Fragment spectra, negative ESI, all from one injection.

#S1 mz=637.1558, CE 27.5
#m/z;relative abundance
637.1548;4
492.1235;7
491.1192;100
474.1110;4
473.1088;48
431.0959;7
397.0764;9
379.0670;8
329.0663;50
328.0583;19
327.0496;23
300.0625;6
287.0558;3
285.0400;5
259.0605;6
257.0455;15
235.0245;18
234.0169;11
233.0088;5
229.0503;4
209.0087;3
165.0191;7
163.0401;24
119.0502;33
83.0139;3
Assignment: C32H29O14-; most likely C32H30O14 as [M-H]-. No structure assigned. Confidence 0.98.
Annotated peaks: 119.0502 = C8H7O- | 163.0401 = C9H7O3- | 165.0191 = C8H5O4- | 229.0503 = C13H9O4- | 234.0169 = C11H6O6-• | 235.0245 = C11H7O6- | 257.0455 = C14H9O5- | 285.0400 = C15H9O6- | 328.0583 = C17H12O7-• | 329.0663 = C17H13O7- | 379.0670 = C17H15O10- | 473.1088 = C23H21O11- | 491.1192 = C23H23O12- | 637.1548 = C32H29O14- (precursor)

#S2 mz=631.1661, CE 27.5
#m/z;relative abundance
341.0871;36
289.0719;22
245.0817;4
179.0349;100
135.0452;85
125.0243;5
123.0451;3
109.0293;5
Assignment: The ion is C30H31O15-. Confidence 1.00.
Annotated peaks: 109.0293 = C6H5O2- | 125.0243 = C6H5O3- | 135.0452 = C8H7O2- | 179.0349 = C9H7O4- | 289.0719 = C15H13O6- | 341.0871 = C15H17O9-

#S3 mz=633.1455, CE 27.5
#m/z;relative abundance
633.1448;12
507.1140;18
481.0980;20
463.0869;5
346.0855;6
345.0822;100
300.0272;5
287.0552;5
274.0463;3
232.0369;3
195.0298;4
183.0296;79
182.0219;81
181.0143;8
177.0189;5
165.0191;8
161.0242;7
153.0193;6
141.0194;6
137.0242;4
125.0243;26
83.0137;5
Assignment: C29H29O16-; most likely C29H30O16 as [M-H]-. No structure assigned. Confidence 0.99.
Annotated peaks: 83.0137 = C4H3O2- | 125.0243 = C6H5O3- | 137.0242 = C7H5O3- | 141.0194 = C6H5O4- | 153.0193 = C7H5O4- | 161.0242 = C9H5O3- | 165.0191 = C8H5O4- | 177.0189 = C9H5O4- | 181.0143 = C8H5O5- | 182.0219 = C8H6O5-• | 183.0296 = C8H7O5- | 345.0822 = C14H17O10- | 481.0980 = C21H21O13- | 507.1140 = C23H23O13- | 633.1448 = C29H29O16- (precursor)

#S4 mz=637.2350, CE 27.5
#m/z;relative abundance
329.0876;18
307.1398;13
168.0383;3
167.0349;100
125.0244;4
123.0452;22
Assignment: The ion is best explained as C27H41O17-.
Annotated peaks: 123.0452 = C7H7O2- | 125.0244 = C6H5O3- | 167.0349 = C8H7O4- | 307.1398 = C13H23O8- | 329.0876 = C14H17O9-

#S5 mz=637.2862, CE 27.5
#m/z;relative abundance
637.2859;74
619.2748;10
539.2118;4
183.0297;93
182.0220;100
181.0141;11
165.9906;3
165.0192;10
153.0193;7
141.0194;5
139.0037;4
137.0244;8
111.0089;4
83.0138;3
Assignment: C32H45O13-; most likely C32H46O13 as [M-H]-. No structure assigned. Confidence 0.97.
Annotated peaks: 111.0089 = C5H3O3- | 137.0244 = C7H5O3- | 141.0194 = C6H5O4- | 153.0193 = C7H5O4- | 165.0192 = C8H5O4- | 181.0141 = C8H5O5- | 182.0220 = C8H6O5-• | 183.0297 = C8H7O5- | 619.2748 = C32H43O12- (loss of H2O) | 637.2859 = C32H45O13- (precursor)

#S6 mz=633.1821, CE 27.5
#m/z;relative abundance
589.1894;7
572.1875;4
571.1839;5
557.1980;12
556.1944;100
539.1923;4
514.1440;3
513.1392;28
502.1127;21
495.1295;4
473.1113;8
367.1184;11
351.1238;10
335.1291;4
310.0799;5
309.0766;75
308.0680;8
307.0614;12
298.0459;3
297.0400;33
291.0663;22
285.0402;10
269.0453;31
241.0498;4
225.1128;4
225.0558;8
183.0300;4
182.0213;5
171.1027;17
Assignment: C30H33O15-; most likely C30H34O15 as [M-H]-. No structure assigned. Confidence 0.77.
Annotated peaks: 171.1027 = C9H15O3- | 225.0558 = C14H9O3- | 269.0453 = C15H9O5- | 285.0402 = C15H9O6- | 291.0663 = C18H11O4- | 297.0400 = C16H9O6- | 307.0614 = C18H11O5- | 309.0766 = C18H13O5- | 351.1238 = C21H19O5- | 367.1184 = C21H19O6- | 473.1113 = C23H21O11- | 502.1127 = C24H22O12-• | 513.1392 = C26H25O11- | 571.1839 = C29H31O12- (loss of CH2O3)

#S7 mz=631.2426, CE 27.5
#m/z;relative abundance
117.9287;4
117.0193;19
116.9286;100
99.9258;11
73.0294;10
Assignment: No confident match or formula.

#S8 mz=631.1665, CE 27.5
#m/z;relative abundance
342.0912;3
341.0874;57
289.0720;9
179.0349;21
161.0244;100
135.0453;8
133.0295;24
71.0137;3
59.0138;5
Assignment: C30H31O15-; most likely C30H32O15 as [M-H]-. No structure assigned. Confidence 0.99.
Annotated peaks: 59.0138 = C2H3O2- | 133.0295 = C8H5O2- | 135.0453 = C8H7O2- | 161.0244 = C9H5O3- | 179.0349 = C9H7O4- | 289.0720 = C15H13O6- | 341.0874 = C15H17O9-

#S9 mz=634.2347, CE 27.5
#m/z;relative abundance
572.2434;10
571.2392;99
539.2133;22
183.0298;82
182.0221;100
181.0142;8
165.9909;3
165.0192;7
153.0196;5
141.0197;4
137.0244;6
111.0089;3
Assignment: No annotation.

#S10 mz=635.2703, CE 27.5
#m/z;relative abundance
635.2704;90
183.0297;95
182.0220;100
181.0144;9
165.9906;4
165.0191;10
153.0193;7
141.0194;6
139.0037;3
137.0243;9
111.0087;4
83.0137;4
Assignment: Unknown.

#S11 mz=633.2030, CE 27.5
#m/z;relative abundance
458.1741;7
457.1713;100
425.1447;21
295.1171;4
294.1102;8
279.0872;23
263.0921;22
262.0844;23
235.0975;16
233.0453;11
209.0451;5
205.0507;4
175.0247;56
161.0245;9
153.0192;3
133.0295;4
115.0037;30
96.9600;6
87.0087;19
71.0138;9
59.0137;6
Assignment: C27H37O17-; most likely C27H38O17 as [M-H]-. No structure assigned. Confidence 0.82.
Annotated peaks: 59.0137 = C2H3O2- | 71.0138 = C3H3O2- | 87.0087 = C3H3O3- | 115.0037 = C4H3O4- | 133.0295 = C8H5O2- | 161.0245 = C9H5O3- | 175.0247 = C6H7O6- | 209.0451 = C10H9O5- | 233.0453 = C12H9O5- | 235.0975 = C13H15O4- | 262.0844 = C14H14O5-• | 263.0921 = C14H15O5- | 279.0872 = C14H15O6- | 425.1447 = C20H25O10- | 457.1713 = C21H29O11-

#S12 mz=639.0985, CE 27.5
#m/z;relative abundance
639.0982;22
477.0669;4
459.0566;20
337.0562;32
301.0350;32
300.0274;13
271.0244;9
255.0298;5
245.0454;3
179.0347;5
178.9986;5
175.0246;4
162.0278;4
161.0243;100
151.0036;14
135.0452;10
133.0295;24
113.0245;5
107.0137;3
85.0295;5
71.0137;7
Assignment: The ion is C30H23O16-. Confidence 1.00.
Annotated peaks: 71.0137 = C3H3O2- | 85.0295 = C4H5O2- | 113.0245 = C5H5O3- | 133.0295 = C8H5O2- | 135.0452 = C8H7O2- | 161.0243 = C9H5O3- | 175.0246 = C6H7O6- | 179.0347 = C9H7O4- | 300.0274 = C15H8O7-• | 301.0350 = C15H9O7- | 337.0562 = C15H13O9- | 459.0566 = C21H15O12- | 477.0669 = C21H17O13- | 639.0982 = C30H23O16- (precursor)

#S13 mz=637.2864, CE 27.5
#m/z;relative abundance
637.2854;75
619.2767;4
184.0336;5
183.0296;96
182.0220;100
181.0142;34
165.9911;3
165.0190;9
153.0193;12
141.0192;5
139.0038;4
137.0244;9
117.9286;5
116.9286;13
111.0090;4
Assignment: C32H45O13-; most likely C32H46O13 as [M-H]-. No structure assigned. Confidence 0.97.
Annotated peaks: 137.0244 = C7H5O3- | 141.0192 = C6H5O4- | 153.0193 = C7H5O4- | 165.0190 = C8H5O4- | 181.0142 = C8H5O5- | 182.0220 = C8H6O5-• | 183.0296 = C8H7O5- | 619.2767 = C32H43O12- (loss of H2O) | 637.2854 = C32H45O13- (precursor)

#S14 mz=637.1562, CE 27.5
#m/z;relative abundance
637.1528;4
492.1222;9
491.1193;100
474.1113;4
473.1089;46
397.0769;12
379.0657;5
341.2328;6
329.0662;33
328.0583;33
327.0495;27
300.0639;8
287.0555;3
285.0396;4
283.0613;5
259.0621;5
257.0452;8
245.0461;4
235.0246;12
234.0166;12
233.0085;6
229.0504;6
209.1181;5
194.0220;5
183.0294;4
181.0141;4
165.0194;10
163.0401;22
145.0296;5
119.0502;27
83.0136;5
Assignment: C32H29O14-; most likely C32H30O14 as [M-H]-. No structure assigned. Confidence 0.98.
Annotated peaks: 83.0136 = C4H3O2- | 119.0502 = C8H7O- | 145.0296 = C9H5O2- | 163.0401 = C9H7O3- | 165.0194 = C8H5O4- | 183.0294 = C8H7O5- | 209.1181 = C12H17O3- | 229.0504 = C13H9O4- | 234.0166 = C11H6O6-• | 235.0246 = C11H7O6- | 257.0452 = C14H9O5- | 259.0621 = C14H11O5- | 283.0613 = C16H11O5- | 328.0583 = C17H12O7-• | 329.0662 = C17H13O7- | 397.0769 = C17H17O11- | 473.1089 = C23H21O11- | 491.1193 = C23H23O12- | 637.1528 = C32H29O14- (precursor)

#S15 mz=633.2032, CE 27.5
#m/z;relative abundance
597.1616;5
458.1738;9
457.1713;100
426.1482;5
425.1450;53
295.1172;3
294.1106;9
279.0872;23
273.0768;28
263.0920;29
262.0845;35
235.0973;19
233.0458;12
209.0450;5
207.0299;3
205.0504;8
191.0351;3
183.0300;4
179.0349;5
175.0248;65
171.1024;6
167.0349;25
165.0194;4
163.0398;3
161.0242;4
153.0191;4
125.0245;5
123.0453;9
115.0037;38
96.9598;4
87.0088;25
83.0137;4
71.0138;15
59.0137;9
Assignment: C27H37O17-; most likely C27H38O17 as [M-H]-. No structure assigned. Confidence 0.82.
Annotated peaks: 59.0137 = C2H3O2- | 71.0138 = C3H3O2- | 83.0137 = C4H3O2- | 87.0088 = C3H3O3- | 115.0037 = C4H3O4- | 123.0453 = C7H7O2- | 125.0245 = C6H5O3- | 153.0191 = C7H5O4- | 165.0194 = C8H5O4- | 167.0349 = C8H7O4- | 171.1024 = C9H15O3- | 175.0248 = C6H7O6- | 179.0349 = C9H7O4- | 205.0504 = C11H9O4- | 209.0450 = C10H9O5- | 233.0458 = C12H9O5- | 235.0973 = C13H15O4- | 262.0845 = C14H14O5-• | 263.0920 = C14H15O5- | 273.0768 = C15H13O5- | 279.0872 = C14H15O6- | 425.1450 = C20H25O10- | 457.1713 = C21H29O11-

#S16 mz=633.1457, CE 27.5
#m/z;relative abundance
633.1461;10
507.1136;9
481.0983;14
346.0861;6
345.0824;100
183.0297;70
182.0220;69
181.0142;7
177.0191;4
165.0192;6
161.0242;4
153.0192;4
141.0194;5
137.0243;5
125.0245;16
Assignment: C29H29O16-; most likely C29H30O16 as [M-H]-. No structure assigned. Confidence 0.99.
Annotated peaks: 125.0245 = C6H5O3- | 137.0243 = C7H5O3- | 141.0194 = C6H5O4- | 153.0192 = C7H5O4- | 165.0192 = C8H5O4- | 177.0191 = C9H5O4- | 181.0142 = C8H5O5- | 182.0220 = C8H6O5-• | 183.0297 = C8H7O5- | 345.0824 = C14H17O10- | 481.0983 = C21H21O13- | 507.1136 = C23H23O13- | 633.1461 = C29H29O16- (precursor)

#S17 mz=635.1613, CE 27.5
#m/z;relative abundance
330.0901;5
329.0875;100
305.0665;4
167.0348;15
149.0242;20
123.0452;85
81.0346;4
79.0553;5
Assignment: The ion is C29H31O16-. Confidence 0.98.
Annotated peaks: 79.0553 = C6H7- | 81.0346 = C5H5O- | 123.0452 = C7H7O2- | 149.0242 = C8H5O3- | 167.0348 = C8H7O4- | 329.0875 = C14H17O9-

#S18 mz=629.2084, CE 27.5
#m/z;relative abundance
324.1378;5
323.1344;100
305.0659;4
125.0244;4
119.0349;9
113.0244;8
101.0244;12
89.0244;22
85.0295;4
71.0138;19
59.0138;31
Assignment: Ion formula probably C28H37O16-. Confidence 0.81.
Annotated peaks: 59.0138 = C2H3O2- | 71.0138 = C3H3O2- | 89.0244 = C3H5O3- | 101.0244 = C4H5O3- | 113.0244 = C5H5O3- | 119.0349 = C4H7O4- | 125.0244 = C6H5O3- | 323.1344 = C13H23O9-

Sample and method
Study organism: Pleuropterus multiflorus
MS platform: Q Exactive
Data set: Reference metabolome of Pleuropterus multiflorus, several tissues, redundant spectra removed
